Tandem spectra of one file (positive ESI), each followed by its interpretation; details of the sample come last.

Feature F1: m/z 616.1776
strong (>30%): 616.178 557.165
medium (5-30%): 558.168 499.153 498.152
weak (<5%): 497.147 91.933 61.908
Not annotated. Retention 4.7 min.

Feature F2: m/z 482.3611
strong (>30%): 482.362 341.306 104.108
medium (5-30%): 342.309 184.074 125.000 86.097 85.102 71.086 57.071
[M+H]+ of C24H52NO6P. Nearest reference: LPC O-16:0; the fit is partial. The spectrum gives chain length, not branching or attachment site. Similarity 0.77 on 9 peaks. Retention 4.8 min.
Peaks:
57.071 = C4H9+
71.086 = C5H11+
85.102 = C6H13+
86.097 = C5H12N+
104.108 = C5H14NO+
125.000 = C2H6O4P+
482.362 = C24H53NO6P+ (precursor)

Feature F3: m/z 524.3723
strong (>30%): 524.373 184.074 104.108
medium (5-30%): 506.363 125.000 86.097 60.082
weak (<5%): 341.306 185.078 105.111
lysophosphatidylcholine; LPC 18:0; C26H54NO7P; [M+H]+. Branching and the place of the chain on the backbone are not determined. Retention 4.9 min.
Peaks:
60.082 = C3H10N+
86.097 = C5H12N+
104.108 = C5H14NO+
125.000 = C2H6O4P+
506.363 = C26H53NO6P+ (loss of H2O)
524.373 = C26H55NO7P+ (precursor)

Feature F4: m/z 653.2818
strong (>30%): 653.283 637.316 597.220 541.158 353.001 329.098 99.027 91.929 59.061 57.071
Precursor ion composition C36H40F3N2O6+; no structure assigned. Retention 5.1 min.
Peaks:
57.071 = C4H9+
59.061 = C2H7N2+
99.027 = C2H5F2O2+
541.158 = C28H24F3N2O6+
597.220 = C32H32F3N2O6+ (loss of C4H8)
653.283 = C36H40F3N2O6+ (precursor)

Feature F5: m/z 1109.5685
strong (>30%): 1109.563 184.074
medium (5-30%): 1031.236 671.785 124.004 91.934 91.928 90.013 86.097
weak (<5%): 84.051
Not annotated. Retention 6.0 min.

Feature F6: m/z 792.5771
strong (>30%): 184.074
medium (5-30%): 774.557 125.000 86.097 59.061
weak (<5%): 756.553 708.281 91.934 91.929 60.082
[M+H]+ of PC 34:1;O2, C42H82NO10P. Confidence 0.93. Retention 6.5 min.
Peaks:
86.097 = C5H12N+
125.000 = C2H6O4P+

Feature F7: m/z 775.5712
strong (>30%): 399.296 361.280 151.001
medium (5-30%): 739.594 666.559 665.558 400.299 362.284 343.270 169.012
Not annotated. Retention 6.7 min.

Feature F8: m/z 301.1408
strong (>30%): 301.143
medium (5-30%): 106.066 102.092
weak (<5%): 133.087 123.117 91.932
Not annotated. Retention 6.8 min.

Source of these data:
Species: Homo sapiens
Mass spectrometer: Q-Exactive
Preparation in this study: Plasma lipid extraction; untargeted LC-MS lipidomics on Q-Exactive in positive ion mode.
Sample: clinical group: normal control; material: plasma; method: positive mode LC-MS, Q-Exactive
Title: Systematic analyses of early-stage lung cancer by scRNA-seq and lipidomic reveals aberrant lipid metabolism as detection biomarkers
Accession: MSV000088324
